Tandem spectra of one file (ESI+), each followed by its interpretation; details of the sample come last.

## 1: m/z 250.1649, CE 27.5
60.0452, int 11; 71.0863, int 36; 72.0814, int 13; 84.0450, int 11; 85.0290, int 10; 88.1126, int 28; 97.0290, int 32; 97.0652, int 14; 100.1126, int 135 [C6H14N+]; 127.0390, int 17; 130.1230, int 24; 136.0619, int 135; 144.0659, int 10; 172.1329, int 17; 176.0919, int 43 [C7H14NO4+ (C4H10O lost)]; 214.1437, int 113 [C11H20NO3+ (2 H2O lost)]; 232.1543, int 999 [C11H22NO4+ (H2O lost)]; 233.1007, int 21; 250.1650, int 111 [C11H24NO5+ (precursor)]
Interpretation: Likely formula C11H23NO5 ([M+H]+, ion C11H24NO5+). Likely class: Organooxygen compounds.
Chance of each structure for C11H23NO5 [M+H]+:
- 9% 3,4,5,6-tetrahydroxy-2-(pentylamino)hexanal, CCCCCNC(C=O)C(O)C(O)C(O)CO
- 4% CC(C)CCNCC1OC(O)(CO)C(O)C1O
- 3% CC(C)CCNC(C=O)C(O)C(O)C(O)CO (in silico)
- 84% not listed

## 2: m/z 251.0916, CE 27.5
55.0187, int 81 [C3H3O+]; 67.0549, int 15; 72.0816, int 229; 81.0706, int 56 [C6H9+]; 83.0863, int 16; 89.1079, int 155; 91.0549, int 82 [C7H7+]; 93.0704, int 153 [C7H9+]; 95.0493, int 29; 95.0860, int 55 [C7H11+]; 103.0547, int 150 [C8H7+]; 105.8628, int 15; 107.0496, int 17; 109.1012, int 18; 121.0651, int 312 [C8H9O+]; 131.0491, int 64 [C9H7O+]; 133.1010, int 16; 134.0364, int 63; 135.0439, int 29; 135.1160, int 18; 145.0285, int 101 [C9H5O2+]; 145.9666, int 78; 148.0521, int 19; 149.0600, int 584 [C9H9O2+]; 153.0542, int 19; 163.0391, int 999 [C9H7O3+ (C4H8O2 lost)]; 163.0751, int 17; 163.9772, int 65; 177.0548, int 223 [C10H9O3+ (C3H6O2 lost)]; 181.0861, int 322 [C10H13O3+ (C3H2O2 lost)]; 186.9928, int 80; 191.0704, int 160 [C11H11O3+ (C2H4O2 lost)]; 209.0808, int 577 [C11H13O4+ (C2H2O lost)]; 215.1797, int 19; 233.1540, int 19; 234.1122, int 91
Interpretation: Likely formula C13H14O5 ([M+H]+, ion C13H15O5+). Likely class: Phenol esters.
Chance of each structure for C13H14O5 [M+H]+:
- 44% 4-acetoxy-3,5-dimethoxy-trans-cinnamaldehyde, COc1cc(C=CC=O)cc(OC)c1OC(C)=O
- 56% not listed

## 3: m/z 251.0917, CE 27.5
55.0188, int 203 [C3H3O+]; 67.0551, int 23; 72.0816, int 129; 81.0706, int 22; 89.1079, int 90; 91.0548, int 136 [C7H7+]; 93.0704, int 235 [C7H9+]; 95.0496, int 45 [C6H7O+]; 95.0859, int 25; 103.0547, int 192 [C8H7+]; 106.0418, int 40; 107.0493, int 20; 117.0338, int 41 [C8H5O+]; 118.0416, int 19; 121.0651, int 573 [C8H9O+]; 131.0493, int 82 [C9H7O+]; 134.0366, int 128 [C8H6O2+•]; 135.0443, int 40 [C8H7O2+]; 145.0285, int 122 [C9H5O2+]; 145.1008, int 16; 145.9663, int 21; 148.0518, int 60; 149.0599, int 999 [C9H9O2+]; 153.0547, int 25; 163.0391, int 477 [C9H7O3+ (C4H8O2 lost)]; 163.0754, int 40 [C10H11O2+ (C3H4O3 lost)]; 163.9771, int 43; 166.0624, int 16; 168.9834, int 22; 176.0471, int 48; 177.0547, int 430 [C10H9O3+ (C3H6O2 lost)]; 181.0859, int 529 [C10H13O3+ (C3H2O2 lost)]; 186.9933, int 51; 191.0705, int 256 [C11H11O3+ (C2H4O2 lost)]; 209.0809, int 837 [C11H13O4+ (C2H2O lost)]; 234.1125, int 52
Interpretation: Likely formula C13H14O5 ([M+H]+, ion C13H15O5+). Likely class: Phenol esters.
Chance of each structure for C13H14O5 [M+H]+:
- 44% 4-acetoxy-3,5-dimethoxy-trans-cinnamaldehyde, COc1cc(C=CC=O)cc(OC)c1OC(C)=O
- 56% not listed

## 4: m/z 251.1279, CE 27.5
69.0343, int 20; 72.0817, int 14; 91.0548, int 16 [C7H7+]; 93.0704, int 17 [C7H9+]; 95.0862, int 10; 105.0703, int 11 [C8H9+]; 114.0918, int 10; 121.0655, int 13 [C8H9O+]; 123.0807, int 10; 133.0650, int 11 [C9H9O+]; 145.1017, int 10 [C11H13+]; 151.0754, int 83 [C9H11O2+]; 163.0390, int 51 [C9H7O3+ (C5H12O lost)]; 163.0749, int 18 [C10H11O2+ (C4H8O2 lost)]; 179.0703, int 999 [C10H11O3+ (C4H8O lost)]; 191.1070, int 32 [C12H15O2+ (C2H4O2 lost)]; 195.0655, int 26 [C10H11O4+ (C4H8 lost)]; 205.1225, int 110 [C13H17O2+ (CH2O2 lost)]; 233.1171, int 91 [C14H17O3+ (H2O lost)]; 251.1276, int 247 [C14H19O4+ (precursor)]
Interpretation: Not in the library, but it fragments like 1-[3-hydroxy-2-(2-hydroxypropan-2-yl)-2,3-dihydro-1-benzofuran-5-yl]ethanone (CC(=O)c1ccc2c(c1)C(O)C(C(C)(C)O)O2) offset by +14.0157 = +CH2. So [M+H]+ of C14H18O4. The scaffold is a hypothesis.

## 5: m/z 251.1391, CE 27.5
72.0816, int 241 [C4H10N+ from *CCCCN]; 89.0392, int 27 [C7H5+]; 89.1080, int 136 [C4H13N2+ from *NCCCCN]; 117.0337, int 23 [C8H5O+]; 135.0448, int 39 [C8H7O2+ from *C=Cc1ccc(O)c(O)c1]; 145.0285, int 65; 163.0390, int 999 [C9H7O3+ caffeoyl acylium]; 234.1127, int 130 [C13H16NO3+ (NH3 lost)]; 251.1390, int 189 [C13H19N2O3+ (precursor)]
Interpretation: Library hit: Caffeoyl putrescin; C13H18N2O3; [M+H]+; NCCCCNC(=O)C=Cc1ccc(O)c(O)c1. Class: Phenylpropanoids and polyketides > Cinnamic acids and derivatives.

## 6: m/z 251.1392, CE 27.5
72.0816, int 371 [C4H10N+ from *CCCCN]; 89.1080, int 275 [C4H13N2+ from *NCCCCN]; 117.0337, int 11; 135.0441, int 42 [C8H7O2+ from *C=Cc1ccc(O)c(O)c1]; 145.0285, int 76; 163.0390, int 999 [C9H7O3+ caffeoyl acylium]; 177.0548, int 20; 215.1476, int 10; 233.1578, int 117; 234.1125, int 83 [C13H16NO3+ (NH3 lost)]; 251.1394, int 253 [C13H19N2O3+ (precursor)]
Interpretation: C13H18N2O3, seen as [M+H]+; assigned to Caffeoyl putrescin, NCCCCNC(=O)C=Cc1ccc(O)c(O)c1. Likely class: Cinnamic acids and derivatives.
Chance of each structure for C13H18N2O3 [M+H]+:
- 99% Caffeoyl putrescin, NCCCCNC(=O)C=Cc1ccc(O)c(O)c1
- 1% not listed

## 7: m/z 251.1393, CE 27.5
72.0816, int 17; 86.0608, int 65 [C4H8NO+]; 86.0972, int 11; 87.0448, int 96 [C4H7O2+]; 103.0549, int 25; 104.0712, int 287 [C4H10NO2+]; 120.0811, int 999 [C8H10N+]; 129.1024, int 10; 131.0492, int 33; 136.0620, int 24; 137.0661, int 20; 163.0388, int 31; 177.0549, int 10; 216.1013, int 26; 233.1286, int 30; 234.1137, int 16; 251.1383, int 188 [C13H19N2O3+ (precursor)]
Interpretation: Likely formula C13H18N2O3 ([M+H]+, ion C13H19N2O3+). Likely class: Carboxylic acids and derivatives.
Chance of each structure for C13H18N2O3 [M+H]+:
- 21% 4-[(2-amino-3-phenylpropanoyl)amino]butanoic acid, NC(Cc1ccccc1)C(=O)NCCCC(=O)O (in silico)
- 79% not listed

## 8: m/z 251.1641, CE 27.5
69.0342, int 138; 69.0706, int 147 [C5H9+]; 71.0500, int 662 [C4H7O+]; 81.0707, int 229 [C6H9+]; 83.0497, int 159 [C5H7O+]; 85.0654, int 135 [C5H9O+]; 93.0704, int 178 [C7H9+]; 95.0498, int 206 [C6H7O+]; 95.0860, int 246 [C7H11+]; 97.0652, int 171 [C6H9O+]; 105.0705, int 204 [C8H9+]; 107.0859, int 214 [C8H11+]; 109.1017, int 221 [C8H13+]; 119.0857, int 237 [C9H11+]; 121.1013, int 382 [C9H13+]; 123.0807, int 208 [C8H11O+]; 125.0600, int 449 [C7H9O2+]; 131.0861, int 186 [C10H11+]; 133.1015, int 135 [C10H13+]; 137.0961, int 554 [C9H13O+]; 145.1015, int 295 [C11H13+]; 147.0805, int 746 [C10H11O+]; 147.1172, int 203 [C11H15+]; 149.0962, int 251 [C10H13O+]; 163.0390, int 144; 163.1117, int 852 [C11H15O+ (C4H8O2 lost)]; 173.1327, int 143 [C13H17+ (C2H6O3 lost)]; 175.1118, int 171 [C12H15O+ (C3H8O2 lost)]; 179.1434, int 315; 181.1227, int 290 [C11H17O2+ (C4H6O lost)]; 187.1483, int 151 [C14H19+ (CH2O2 + H2O lost)]; 191.1435, int 178 [C13H19O+ (C2H4O2 lost)]; 205.1586, int 133 [C14H21O+ (CH2O2 lost)]; 215.1425, int 193 [C15H19O+ (2 H2O lost)]; 233.1536, int 837 [C15H21O2+ (H2O lost)]; 251.1616, int 999 [C15H23O3+ (precursor)]
Interpretation: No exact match. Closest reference: Dihydroartemisinin, CC1CCC2C(C)C(O)OC3OC4(C)CCC1C32OO4 ([M+H-2H2O]+ 249.1485), shifted by +2.0157 (+H2). That gives C15H23O3+. Treat the relationship as a lead only.

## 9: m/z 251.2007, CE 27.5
55.0190, int 215; 55.0551, int 132 [C4H7+]; 57.0708, int 38 [C4H9+]; 67.0551, int 528 [C5H7+]; 69.0708, int 294 [C5H9+]; 71.0499, int 40 [C4H7O+]; 71.0862, int 114 [C5H11+]; 79.0552, int 169 [C6H7+]; 81.0707, int 686 [C6H9+]; 83.0864, int 160 [C6H11+]; 85.0657, int 115 [C5H9O+]; 91.0550, int 43 [C7H7+]; 93.0705, int 338 [C7H9+]; 95.0861, int 900 [C7H11+]; 97.0655, int 287 [C6H9O+]; 99.0811, int 89 [C6H11O+]; 105.0703, int 33; 107.0860, int 197 [C8H11+]; 109.1015, int 513 [C8H13+]; 111.0810, int 158 [C7H11O+]; 119.0860, int 94 [C9H11+]; 121.1015, int 240 [C9H13+]; 123.1170, int 164 [C9H15+]; 125.0961, int 34; 131.0857, int 99 [C10H11+]; 133.1014, int 131 [C10H13+]; 135.1172, int 203 [C10H15+]; 137.1328, int 31; 139.1128, int 34; 141.0916, int 36; 147.1174, int 49 [C11H15+]; 149.1330, int 83 [C11H17+]; 159.1169, int 86; 215.1796, int 38 [C16H23+ (2 H2O lost)]; 233.1905, int 134 [C16H25O+ (H2O lost)]; 251.2006, int 999 [C16H27O2+ (precursor)]
Interpretation: Composition C16H27O2+; not identified further. Likely class: Fatty Acyls.

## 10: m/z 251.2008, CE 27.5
55.0187, int 339 [C3H3O+]; 55.0553, int 63 [C4H7+]; 57.0344, int 73 [C3H5O+]; 57.0709, int 456 [C4H9+]; 57.0733, int 57; 59.0498, int 57 [C3H7O+]; 67.0551, int 863 [C5H7+]; 69.0705, int 151 [C5H9+]; 71.0499, int 67 [C4H7O+]; 72.0814, int 64; 79.0549, int 276 [C6H7+]; 81.0707, int 988 [C6H9+]; 85.0115, int 57; 85.0654, int 265 [C5H9O+]; 89.1078, int 117; 91.0547, int 111 [C7H7+]; 93.0705, int 277 [C7H9+]; 95.0862, int 999 [C7H11+]; 97.0653, int 592 [C6H9O+]; 107.0862, int 129 [C8H11+]; 109.1013, int 611 [C8H13+]; 113.0964, int 65 [C7H13O+]; 121.1012, int 283 [C9H13+]; 122.8856, int 79; 123.1169, int 159 [C9H15+]; 131.0859, int 76 [C10H11+]; 133.1013, int 153 [C10H13+]; 135.1170, int 238 [C10H15+]; 145.9665, int 120; 149.0961, int 101 [C10H13O+]; 163.0393, int 644; 163.9767, int 89; 171.9740, int 74; 215.1793, int 94 [C16H23+ (2 H2O lost)]; 233.1906, int 87 [C16H25O+ (H2O lost)]; 251.2010, int 681 [C16H27O2+ (precursor)]
Interpretation: Composition C16H27O2+; not identified further. Likely class: Fatty Acyls.

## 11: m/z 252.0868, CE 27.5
70.0293, int 10 [C3H4NO+]; 74.0244, int 195 [C2H4NO2+]; 84.0564, int 132; 85.0640, int 12; 88.0399, int 538 [C3H6NO2+]; 91.0548, int 999 [C7H7+ benzyl/tropylium]; 105.0339, int 12; 105.0707, int 21; 109.0652, int 10; 116.0346, int 197 [C4H6NO3+]; 119.0495, int 247; 133.0650, int 10; 134.0449, int 767 [C4H8NO4+ from *NC(CC(=O)O)C(=O)O]; 136.0758, int 14 [C8H10NO+ from *NC(=O)Cc1ccccc1]; 137.0597, int 11; 148.0839, int 24; 150.1005, int 10; 151.0757, int 11; 161.0599, int 36; 166.0946, int 25; 176.1154, int 11; 187.9773, int 10; 191.0944, int 10; 193.0865, int 28; 205.9880, int 36; 206.0818, int 35 [C11H12NO3+ (CH2O2 lost)]; 234.0765, int 53 [C12H12NO4+ (H2O lost)]
Interpretation: Neutral formula C12H13NO5 ([M+H]+); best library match Phenylacetylaspartic acid, SMILES O=C(O)CC(NC(=O)Cc1ccccc1)C(=O)O. (Organic acids and derivatives / Carboxylic acids and derivatives).

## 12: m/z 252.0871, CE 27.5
79.0551, int 105 [C6H7+]; 86.0243, int 34; 87.0084, int 17; 88.0398, int 12; 91.0549, int 14; 103.0547, int 19; 104.0347, int 466 [C3H6NO3+]; 106.0656, int 260 [C7H8N+]; 107.0496, int 999 [C7H7O+]; 131.0493, int 288 [C9H7O+]; 132.0440, int 24; 149.0598, int 70 [C9H9O2+]; 192.0656, int 304 [C10H10NO3+ (C2H4O2 lost)]; 234.0759, int 30
Interpretation: Likely formula C12H13NO5 ([M+H]+, ion C12H14NO5+).
Chance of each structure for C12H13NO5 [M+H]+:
- 21% O=C(O)CC(=O)NC(CC(=O)O)c1ccccc1 (in silico)
- 79% not listed

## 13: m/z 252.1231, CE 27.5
60.0452, int 11; 72.0814, int 34 [C4H10N+]; 79.0547, int 12; 84.0452, int 9; 90.9914, int 9; 91.0548, int 16; 103.0544, int 10; 104.0347, int 65 [C3H6NO3+]; 105.0704, int 262 [C8H9+]; 106.0654, int 48 [C7H8N+]; 106.0734, int 34; 107.0496, int 146 [C7H7O+]; 115.0545, int 41 [C9H7+]; 131.0491, int 41 [C9H7O+]; 133.0650, int 387 [C9H9O+]; 151.0755, int 145 [C9H11O2+]; 160.0761, int 63 [C10H10NO+ (C3H8O3 lost)]; 161.0597, int 625 [C10H9O2+ (C3H9NO2 lost)]; 163.0390, int 15; 164.0423, int 56; 167.0704, int 39 [C9H11O3+ (C4H7NO lost)]; 191.0941, int 198 [C11H13NO2+•]; 192.0658, int 35 [C10H10NO3+ (C3H8O lost)]; 193.0861, int 639 [C11H13O3+ (C2H5NO lost)]; 205.9870, int 36; 206.0806, int 43 [C11H12NO3+ (C2H6O lost)]; 206.1539, int 10; 208.0969, int 13; 210.1123, int 72 [C11H16NO3+ (C2H2O lost)]; 219.0883, int 87; 229.0020, int 9; 234.1097, int 12; 235.1149, int 34; 237.0997, int 189 [C12H15NO4+•]; 252.1227, int 999 [C13H18NO4+ (precursor)]
Interpretation: Composition C13H18NO4+; not identified further.

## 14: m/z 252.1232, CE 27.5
60.0453, int 12; 105.0704, int 245 [C8H9+]; 115.0545, int 11; 122.0965, int 20 [C8H12N+]; 133.0650, int 264 [C9H9O+]; 143.0608, int 11; 159.7983, int 9; 160.0758, int 71 [C10H10NO+ (C3H8O3 lost)]; 161.0598, int 462 [C10H9O2+ (C3H9NO2 lost)]; 167.0704, int 15; 191.0944, int 202 [C11H13NO2+•]; 193.0862, int 450 [C11H13O3+ (C2H5NO lost)]; 206.0815, int 62 [C11H12NO3+ (C2H6O lost)]; 206.1176, int 18; 210.1123, int 46 [C11H16NO3+ (C2H2O lost)]; 219.0898, int 83 [C12H13NO3+•]; 237.0995, int 161 [C12H15NO4+•]; 242.9380, int 10; 252.1230, int 999 [C13H18NO4+ (precursor)]
Interpretation: Composition C13H18NO4+; not identified further.

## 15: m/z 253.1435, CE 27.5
67.0551, int 148 [C5H7+]; 79.0551, int 105 [C6H7+]; 81.0707, int 130 [C6H9+]; 83.0498, int 119 [C5H7O+]; 85.0290, int 69; 91.0547, int 174 [C7H7+]; 93.0706, int 145 [C7H9+]; 97.0652, int 92; 105.0703, int 447 [C8H9+]; 107.0860, int 91 [C8H11+]; 109.0653, int 167; 111.0445, int 458; 119.0858, int 244 [C9H11+]; 123.0806, int 145; 129.0700, int 172 [C10H9+]; 131.0858, int 93 [C10H11+]; 133.0649, int 230; 133.1016, int 134 [C10H13+]; 135.0806, int 95; 135.1169, int 150; 137.0598, int 197 [C8H9O2+]; 137.0962, int 74; 143.0858, int 73 [C11H11+]; 145.1015, int 111 [C11H13+]; 147.1170, int 200 [C11H15+]; 151.0754, int 455 [C9H11O2+]; 157.1015, int 370 [C12H13+ (C2H8O4 lost)]; 161.1325, int 116 [C12H17+ (C2H4O4 lost)]; 171.1169, int 712 [C13H15+ (CH6O4 lost)]; 175.1118, int 171 [C12H15O+ (C2H6O3 lost)]; 189.1274, int 650 [C13H17O+ (CH2O2 + H2O lost)]; 199.1116, int 285 [C14H15O+ (3 H2O lost)]; 207.1380, int 488 [C13H19O2+ (CH2O2 lost)]; 217.1224, int 999 [C14H17O2+ (2 H2O lost)]; 235.1328, int 603 [C14H19O3+ (H2O lost)]; 253.1435, int 184 [C14H21O4+ (precursor)]
Interpretation: Level 3: related to the [M+H-H2O]+ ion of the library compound, C=C1C(=O)OC2C1CCC(C)C(CCC(=O)O)C2(C)O, with -C (-12.0000 Da). That gives C14H21O4+. Treat the relationship as a lead only.

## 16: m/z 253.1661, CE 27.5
60.0452, int 7; 72.0452, int 70 [C3H6NO+]; 72.0816, int 126 [C4H10N+]; 80.0501, int 36 [C5H6N+]; 98.0721, int 14; 112.0873, int 13; 114.0917, int 470 [C6H12NO+]; 120.0447, int 37 [C7H6NO+]; 122.0716, int 179 [C6H8N3+]; 134.0531, int 8; 140.0817, int 116 [C6H10N3O+]; 176.1193, int 24 [C10H14N3+ (C2H7NO2 lost)]; 180.1522, int 7; 194.1276, int 7; 225.1712, int 11; 235.1556, int 395 [C12H19N4O+ (H2O lost)]; 253.1659, int 999 [C12H21N4O2+ (precursor)]
Interpretation: Likely formula C12H20N4O2 ([M+H]+, ion C12H21N4O2+).

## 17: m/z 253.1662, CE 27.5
55.0554, int 6; 60.0453, int 6; 70.0660, int 6; 72.0452, int 64 [C3H6NO+]; 72.0816, int 134 [C4H10N+]; 80.0502, int 29 [C5H6N+]; 97.0648, int 6; 98.0716, int 7; 112.0875, int 11; 114.0918, int 452 [C6H12NO+]; 116.0530, int 6; 120.0447, int 121 [C7H6NO+]; 122.0716, int 185 [C6H8N3+]; 140.0819, int 107 [C6H10N3O+]; 176.1183, int 11; 193.8485, int 5; 196.7705, int 6; 225.1711, int 23 [C11H21N4O+ (CO lost)]; 235.1316, int 15; 235.1553, int 371 [C12H19N4O+ (H2O lost)]; 253.1660, int 999 [C12H21N4O2+ (precursor)]
Interpretation: Likely formula C12H20N4O2 ([M+H]+, ion C12H21N4O2+).

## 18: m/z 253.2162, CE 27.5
55.0552, int 420 [C4H7+]; 57.0708, int 160 [C4H9+]; 67.0551, int 558 [C5H7+]; 69.0708, int 890 [C5H9+]; 71.0501, int 58 [C4H7O+]; 79.0550, int 164 [C6H7+]; 81.0707, int 873 [C6H9+]; 83.0863, int 659 [C6H11+]; 85.0653, int 73 [C5H9O+]; 91.0547, int 173 [C7H7+]; 93.0706, int 339 [C7H9+]; 95.0861, int 999 [C7H11+]; 97.0652, int 85 [C6H9O+]; 97.1017, int 560 [C7H13+]; 105.0703, int 232 [C8H9+]; 107.0865, int 267 [C8H11+]; 109.1017, int 488 [C8H13+]; 111.0808, int 159 [C7H11O+]; 111.1172, int 137 [C8H15+]; 119.0857, int 246 [C9H11+]; 121.1014, int 524 [C9H13+]; 123.0808, int 47 [C8H11O+]; 123.1171, int 188 [C9H15+]; 133.1018, int 309 [C10H13+]; 135.1171, int 337 [C10H15+]; 137.0966, int 89 [C9H13O+]; 137.1322, int 73 [C10H17+]; 139.1116, int 74 [C9H15O+]; 147.1167, int 251; 149.1322, int 66 [C11H17+]; 161.1329, int 194; 175.1481, int 80 [C13H19+ (C3H10O2 lost)]; 193.1949, int 141 [C14H25+ (C2H4O2 lost)]; 217.1953, int 397 [C16H25+ (2 H2O lost)]; 235.2049, int 308; 253.2156, int 255 [C16H29O2+ (precursor)]
Interpretation: Composition C16H29O2+; not identified further. Likely class: Fatty Acyls.

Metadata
Source given for the study: Selaginella moellendorffii
Acquired on: Q Exactive
Data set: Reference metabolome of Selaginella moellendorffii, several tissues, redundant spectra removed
